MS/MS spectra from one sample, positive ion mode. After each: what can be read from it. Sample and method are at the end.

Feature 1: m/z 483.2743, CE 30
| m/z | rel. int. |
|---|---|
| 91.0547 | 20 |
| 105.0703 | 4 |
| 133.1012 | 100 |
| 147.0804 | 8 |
Ion formula C29H39O6+; adduct and structure open. Class: Benzene and substituted derivatives.
Peak assignments: 91.0547 C7H7+; 105.0703 C8H9+; 133.1012 C10H13+; 147.0804 C10H11O+

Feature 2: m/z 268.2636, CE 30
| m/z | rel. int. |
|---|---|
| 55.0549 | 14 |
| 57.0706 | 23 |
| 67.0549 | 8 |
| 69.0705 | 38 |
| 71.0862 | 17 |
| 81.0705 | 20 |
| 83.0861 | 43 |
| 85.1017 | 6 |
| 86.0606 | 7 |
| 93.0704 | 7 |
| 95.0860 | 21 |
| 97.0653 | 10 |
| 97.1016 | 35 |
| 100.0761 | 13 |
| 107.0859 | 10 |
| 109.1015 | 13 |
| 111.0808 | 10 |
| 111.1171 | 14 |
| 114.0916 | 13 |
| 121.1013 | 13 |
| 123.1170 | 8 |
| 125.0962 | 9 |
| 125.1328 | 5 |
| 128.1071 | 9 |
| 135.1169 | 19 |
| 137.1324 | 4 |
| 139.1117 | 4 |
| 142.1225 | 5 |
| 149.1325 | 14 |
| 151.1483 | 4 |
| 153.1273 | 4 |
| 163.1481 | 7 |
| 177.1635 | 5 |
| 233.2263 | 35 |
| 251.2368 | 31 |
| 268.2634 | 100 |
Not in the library, but it fragments like FA 18:1 amide offset by -14.0157 = -CH2. (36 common, 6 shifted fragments) So [M+H]+ of C17H33NO. Suggests one CH2 fewer (demethylated form or lower homolog).
Peak assignments: 55.0549 C4H7+; 57.0706 C4H9+; 67.0549 C5H7+; 69.0705 C5H9+; 71.0862 C5H11+; 81.0705 C6H9+; 83.0861 C6H11+; 85.1017 C6H13+; 86.0606 C4H8NO+; 93.0704 C7H9+; 95.0860 C7H11+; 97.0653 C6H9O+; 97.1016 C7H13+; 100.0761 C5H10NO+; 107.0859 C8H11+; 109.1015 C8H13+; 111.0808 C7H11O+; 111.1171 C8H15+; 114.0916 C6H12NO+; 121.1013 C9H13+; 123.1170 C9H15+; 125.0962 C8H13O+; 125.1328 C9H17+; 128.1071 C7H14NO+; 135.1169 C10H15+; 137.1324 C10H17+; 139.1117 C9H15O+; 142.1225 C8H16NO+; 151.1483 C11H19+; 153.1273 C10H17O+; 233.2263 C17H29+; 268.2634 C17H34NO+ precursor

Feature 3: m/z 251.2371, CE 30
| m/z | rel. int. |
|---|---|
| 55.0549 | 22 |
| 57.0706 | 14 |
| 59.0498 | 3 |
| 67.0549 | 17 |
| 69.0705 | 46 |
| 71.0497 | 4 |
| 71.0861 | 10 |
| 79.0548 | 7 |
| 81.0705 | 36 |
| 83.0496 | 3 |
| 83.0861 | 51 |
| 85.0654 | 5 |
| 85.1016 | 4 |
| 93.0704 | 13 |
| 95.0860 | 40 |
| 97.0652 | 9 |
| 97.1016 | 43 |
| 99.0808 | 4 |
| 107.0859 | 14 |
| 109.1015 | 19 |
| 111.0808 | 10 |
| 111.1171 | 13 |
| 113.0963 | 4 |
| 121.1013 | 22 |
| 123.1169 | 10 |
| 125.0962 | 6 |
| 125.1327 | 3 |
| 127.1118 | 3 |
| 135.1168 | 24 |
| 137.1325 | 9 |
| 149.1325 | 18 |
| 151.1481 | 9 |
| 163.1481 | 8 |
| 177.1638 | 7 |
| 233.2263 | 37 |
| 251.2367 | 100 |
Ion formula C17H31O+; adduct and structure open. Co-elutes with scan 2, which gives this ion as a fragment: possibly formed in the source.
Peak assignments: 55.0549 C4H7+; 57.0706 C4H9+; 59.0498 C3H7O+; 67.0549 C5H7+; 69.0705 C5H9+; 71.0497 C4H7O+; 71.0861 C5H11+; 79.0548 C6H7+; 81.0705 C6H9+; 83.0496 C5H7O+; 83.0861 C6H11+; 85.0654 C5H9O+; 85.1016 C6H13+; 93.0704 C7H9+; 95.0860 C7H11+; 97.0652 C6H9O+; 97.1016 C7H13+; 99.0808 C6H11O+; 107.0859 C8H11+; 109.1015 C8H13+; 111.0808 C7H11O+; 111.1171 C8H15+; 113.0963 C7H13O+; 121.1013 C9H13+; 123.1169 C9H15+; 125.0962 C8H13O+; 125.1327 C9H17+; 127.1118 C8H15O+; 135.1168 C10H15+; 137.1325 C10H17+; 149.1325 C11H17+; 151.1481 C11H19+; 163.1481 C12H19+; 177.1638 C13H21+; 233.2263 C17H29+; 251.2367 C17H31O+ precursor

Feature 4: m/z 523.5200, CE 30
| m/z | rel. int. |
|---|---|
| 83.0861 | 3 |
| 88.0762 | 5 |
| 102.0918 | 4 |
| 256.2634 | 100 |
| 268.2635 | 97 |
Ion formula C33H67N2O2+; adduct and structure open.
Peak assignments: 88.0762 C4H10NO+; 256.2634 C16H34NO+; 268.2635 C17H34NO+

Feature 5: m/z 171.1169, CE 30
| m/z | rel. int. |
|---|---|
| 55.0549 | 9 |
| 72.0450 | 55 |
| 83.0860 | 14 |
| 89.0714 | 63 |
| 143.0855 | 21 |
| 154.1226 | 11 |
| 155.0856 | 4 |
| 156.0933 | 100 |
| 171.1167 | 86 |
Ion formula C13H15+; adduct and structure open.
Peak assignments: 55.0549 C4H7+; 83.0860 C6H11+; 143.0855 C11H11+; 156.0933 C12H12+•; 171.1167 C13H15+ precursor

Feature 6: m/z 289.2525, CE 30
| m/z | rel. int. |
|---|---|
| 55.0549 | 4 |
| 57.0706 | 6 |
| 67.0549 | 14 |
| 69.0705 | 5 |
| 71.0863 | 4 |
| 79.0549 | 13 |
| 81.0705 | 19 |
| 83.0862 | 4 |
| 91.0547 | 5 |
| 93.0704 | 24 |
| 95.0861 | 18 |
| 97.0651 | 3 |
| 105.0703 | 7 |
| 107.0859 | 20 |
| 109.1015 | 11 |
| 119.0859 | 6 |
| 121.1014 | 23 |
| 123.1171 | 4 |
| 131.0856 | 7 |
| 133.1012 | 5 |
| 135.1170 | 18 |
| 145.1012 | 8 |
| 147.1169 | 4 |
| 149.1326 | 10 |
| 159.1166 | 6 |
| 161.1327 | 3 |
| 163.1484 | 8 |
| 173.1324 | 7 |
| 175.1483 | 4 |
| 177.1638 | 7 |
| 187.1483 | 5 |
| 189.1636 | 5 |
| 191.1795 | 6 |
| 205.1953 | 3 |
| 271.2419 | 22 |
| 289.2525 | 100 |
Ion formula C20H33O+; adduct and structure open. Class: Fatty Acyls.
Peak assignments: 55.0549 C4H7+; 57.0706 C4H9+; 67.0549 C5H7+; 69.0705 C5H9+; 71.0863 C5H11+; 79.0549 C6H7+; 81.0705 C6H9+; 83.0862 C6H11+; 91.0547 C7H7+; 93.0704 C7H9+; 95.0861 C7H11+; 97.0651 C6H9O+; 105.0703 C8H9+; 107.0859 C8H11+; 109.1015 C8H13+; 119.0859 C9H11+; 121.1014 C9H13+; 123.1171 C9H15+; 131.0856 C10H11+; 133.1012 C10H13+; 135.1170 C10H15+; 145.1012 C11H13+; 147.1169 C11H15+; 149.1326 C11H17+; 159.1166 C12H15+; 161.1327 C12H17+; 163.1484 C12H19+; 173.1324 C13H17+; 175.1483 C13H19+; 177.1638 C13H21+; 187.1483 C14H19+; 189.1636 C14H21+; 191.1795 C14H23+; 205.1953 C15H25+; 289.2525 C20H33O+ precursor

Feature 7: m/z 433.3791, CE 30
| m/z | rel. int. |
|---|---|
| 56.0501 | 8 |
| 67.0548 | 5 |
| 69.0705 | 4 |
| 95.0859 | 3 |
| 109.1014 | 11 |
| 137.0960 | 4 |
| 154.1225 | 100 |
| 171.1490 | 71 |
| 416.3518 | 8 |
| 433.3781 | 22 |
Ion formula C27H49N2O2+; adduct and structure open.
Peak assignments: 56.0501 C3H6N+; 67.0548 C5H7+; 69.0705 C5H9+; 109.1014 C8H13+; 154.1225 C9H16NO+; 171.1490 C9H19N2O+; 433.3781 C27H49N2O2+ precursor

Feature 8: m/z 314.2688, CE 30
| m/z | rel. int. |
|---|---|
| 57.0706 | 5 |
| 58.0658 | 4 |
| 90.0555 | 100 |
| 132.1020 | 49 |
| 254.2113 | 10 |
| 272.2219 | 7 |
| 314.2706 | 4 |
Ion C18H36NO3+, likely [M+H]+ of C18H35NO3; structure open. Class: Carboxylic acids and derivatives.
Peak assignments: 57.0706 C4H9+; 58.0658 C3H8N+; 90.0555 C3H8NO2+; 132.1020 C6H14NO2+; 314.2706 C18H36NO3+ precursor

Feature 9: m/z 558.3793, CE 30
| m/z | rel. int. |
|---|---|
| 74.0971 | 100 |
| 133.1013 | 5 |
Formula only (level 4): ion C33H52NO6+; adduct uncertain.
Peak assignments: 74.0971 C4H12N+; 133.1013 C10H13+

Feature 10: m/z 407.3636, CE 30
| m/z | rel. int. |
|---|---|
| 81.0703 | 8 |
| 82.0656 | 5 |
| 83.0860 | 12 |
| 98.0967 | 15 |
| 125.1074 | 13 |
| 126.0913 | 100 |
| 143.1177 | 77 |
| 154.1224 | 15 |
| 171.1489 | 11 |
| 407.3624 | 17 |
Ion formula C25H47N2O2+; adduct and structure open.
Peak assignments: 81.0703 C6H9+; 82.0656 C5H8N+; 83.0860 C6H11+; 98.0967 C6H12N+; 125.1074 C7H13N2+; 126.0913 C7H12NO+; 143.1177 C7H15N2O+; 154.1224 C9H16NO+; 171.1489 C9H19N2O+; 407.3624 C25H47N2O2+ precursor

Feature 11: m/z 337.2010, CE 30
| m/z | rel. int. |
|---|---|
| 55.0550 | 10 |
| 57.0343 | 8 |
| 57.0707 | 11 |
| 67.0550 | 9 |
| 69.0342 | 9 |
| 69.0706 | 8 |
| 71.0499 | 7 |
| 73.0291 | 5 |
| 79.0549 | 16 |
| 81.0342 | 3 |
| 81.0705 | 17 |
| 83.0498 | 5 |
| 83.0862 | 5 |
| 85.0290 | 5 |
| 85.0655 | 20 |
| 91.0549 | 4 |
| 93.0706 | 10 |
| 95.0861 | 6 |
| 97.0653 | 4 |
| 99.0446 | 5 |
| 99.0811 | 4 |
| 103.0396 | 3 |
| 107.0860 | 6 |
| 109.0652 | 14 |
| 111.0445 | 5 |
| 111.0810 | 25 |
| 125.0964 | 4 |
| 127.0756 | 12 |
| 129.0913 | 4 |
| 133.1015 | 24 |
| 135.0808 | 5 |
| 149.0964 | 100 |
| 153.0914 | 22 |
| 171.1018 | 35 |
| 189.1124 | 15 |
Ion C19H29O5+, likely [M+H]+ of C19H28O5; structure open.
Peak assignments: 55.0550 C4H7+; 57.0343 C3H5O+; 57.0707 C4H9+; 67.0550 C5H7+; 69.0342 C4H5O+; 69.0706 C5H9+; 71.0499 C4H7O+; 73.0291 C3H5O2+; 79.0549 C6H7+; 81.0705 C6H9+; 83.0498 C5H7O+; 83.0862 C6H11+; 85.0290 C4H5O2+; 85.0655 C5H9O+; 91.0549 C7H7+; 93.0706 C7H9+; 95.0861 C7H11+; 99.0446 C5H7O2+; 99.0811 C6H11O+; 107.0860 C8H11+; 109.0652 C7H9O+; 111.0445 C6H7O2+; 111.0810 C7H11O+; 125.0964 C8H13O+; 127.0756 C7H11O2+; 133.1015 C10H13+; 135.0808 C9H11O+; 149.0964 C10H13O+; 153.0914 C9H13O2+; 171.1018 C9H15O3+; 189.1124 C9H17O4+

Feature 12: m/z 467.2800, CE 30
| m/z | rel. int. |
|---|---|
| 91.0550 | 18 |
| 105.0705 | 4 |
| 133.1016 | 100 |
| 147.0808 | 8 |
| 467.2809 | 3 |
Ion formula probably C29H39O5+.
Peak assignments: 91.0550 C7H7+; 133.1016 C10H13+; 147.0808 C10H11O+; 467.2809 C29H39O5+ precursor

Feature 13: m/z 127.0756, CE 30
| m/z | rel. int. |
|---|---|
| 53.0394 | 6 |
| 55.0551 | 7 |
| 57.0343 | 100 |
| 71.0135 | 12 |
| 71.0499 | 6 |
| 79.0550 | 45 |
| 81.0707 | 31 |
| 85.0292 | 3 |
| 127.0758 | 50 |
Ion formula C7H11O2+; adduct and structure open.
Peak assignments: 53.0394 C4H5+; 55.0551 C4H7+; 57.0343 C3H5O+; 71.0135 C3H3O2+; 71.0499 C4H7O+; 79.0550 C6H7+; 81.0707 C6H9+; 127.0758 C7H11O2+ precursor

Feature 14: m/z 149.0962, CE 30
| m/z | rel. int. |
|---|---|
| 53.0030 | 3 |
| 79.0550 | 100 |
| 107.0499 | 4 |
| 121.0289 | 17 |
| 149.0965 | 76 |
Ion formula C10H13O+; adduct and structure open. Possibly formed in the source.
Peak assignments: 79.0550 C6H7+; 107.0499 C7H7O+; 149.0965 C10H13O+ precursor

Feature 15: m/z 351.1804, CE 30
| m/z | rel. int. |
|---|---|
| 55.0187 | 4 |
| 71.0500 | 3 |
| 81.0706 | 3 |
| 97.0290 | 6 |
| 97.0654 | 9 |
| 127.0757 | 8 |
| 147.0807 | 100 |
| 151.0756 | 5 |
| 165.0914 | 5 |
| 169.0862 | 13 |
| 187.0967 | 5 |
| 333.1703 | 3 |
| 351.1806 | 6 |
Ion formula C19H27O6+; adduct and structure open.
Peak assignments: 55.0187 C3H3O+; 97.0290 C5H5O2+; 97.0654 C6H9O+; 127.0757 C7H11O2+; 147.0807 C10H11O+; 151.0756 C9H11O2+; 165.0914 C10H13O2+; 169.0862 C9H13O3+; 187.0967 C9H15O4+; 351.1806 C19H27O6+ precursor

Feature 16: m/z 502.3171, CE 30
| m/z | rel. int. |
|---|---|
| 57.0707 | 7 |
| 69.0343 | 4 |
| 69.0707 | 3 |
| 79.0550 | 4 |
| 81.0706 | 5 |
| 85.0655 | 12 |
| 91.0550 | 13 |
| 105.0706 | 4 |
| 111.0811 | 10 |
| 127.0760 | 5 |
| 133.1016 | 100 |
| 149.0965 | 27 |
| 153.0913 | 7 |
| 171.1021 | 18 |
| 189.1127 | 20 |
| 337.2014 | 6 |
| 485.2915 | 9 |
[M+NH4]+ of C29H40O6; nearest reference O1C(c2ccc(CCC)cc2)OC2C(C(O)CO)OC(c3ccc(CCC)cc3)OC2C1CCC, or a close isomer. (Benzenoids > Benzene and substituted derivatives).
Peak assignments: 79.0550 C6H7+; 85.0655 C5H9O+; 91.0550 C7H7+; 105.0706 C8H9+; 133.1016 C10H13+; 149.0965 C10H13O+; 153.0913 C9H13O2+; 171.1021 C9H15O3+; 189.1127 C9H17O4+; 485.2915 C29H41O6+

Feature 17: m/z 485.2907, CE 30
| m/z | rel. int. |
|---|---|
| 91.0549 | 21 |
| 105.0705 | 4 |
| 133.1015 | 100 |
C29H40O6, [M+H]+: C(CC)C1OC(c2ccc(CCC)cc2)OC2C(C(O)CO)OC(c3ccc(CCC)cc3)OC12 or an isomer (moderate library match). (Benzene and substituted derivatives).
Peak assignments: 91.0549 C7H7+; 105.0705 C8H9+; 133.1015 C10H13+

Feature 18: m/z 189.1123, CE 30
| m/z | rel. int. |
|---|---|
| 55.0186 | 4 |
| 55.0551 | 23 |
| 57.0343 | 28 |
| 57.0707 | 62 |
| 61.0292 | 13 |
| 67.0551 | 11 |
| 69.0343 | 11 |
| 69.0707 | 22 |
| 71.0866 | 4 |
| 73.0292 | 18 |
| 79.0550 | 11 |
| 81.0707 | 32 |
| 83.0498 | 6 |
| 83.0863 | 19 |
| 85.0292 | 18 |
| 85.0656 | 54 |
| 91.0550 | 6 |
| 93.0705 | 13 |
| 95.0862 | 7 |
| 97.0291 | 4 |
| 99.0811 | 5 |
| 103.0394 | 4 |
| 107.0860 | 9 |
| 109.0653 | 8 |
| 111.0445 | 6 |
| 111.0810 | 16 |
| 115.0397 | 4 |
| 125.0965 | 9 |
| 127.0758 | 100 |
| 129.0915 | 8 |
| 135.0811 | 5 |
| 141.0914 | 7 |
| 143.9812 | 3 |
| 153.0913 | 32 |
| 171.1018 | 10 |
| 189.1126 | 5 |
Ion formula C9H17O4+; adduct and structure open. Possibly formed in the source.
Peak assignments: 55.0186 C3H3O+; 55.0551 C4H7+; 57.0343 C3H5O+; 57.0707 C4H9+; 61.0292 C2H5O2+; 67.0551 C5H7+; 69.0343 C4H5O+; 69.0707 C5H9+; 73.0292 C3H5O2+; 79.0550 C6H7+; 81.0707 C6H9+; 83.0498 C5H7O+; 83.0863 C6H11+; 85.0292 C4H5O2+; 85.0656 C5H9O+; 91.0550 C7H7+; 93.0705 C7H9+; 95.0862 C7H11+; 97.0291 C5H5O2+; 99.0811 C6H11O+; 103.0394 C4H7O3+; 107.0860 C8H11+; 109.0653 C7H9O+; 111.0445 C6H7O2+; 111.0810 C7H11O+; 115.0397 C5H7O3+; 125.0965 C8H13O+; 127.0758 C7H11O2+; 129.0915 C7H13O2+; 135.0811 C9H11O+; 141.0914 C8H13O2+; 153.0913 C9H13O2+; 171.1018 C9H15O3+; 189.1126 C9H17O4+ precursor
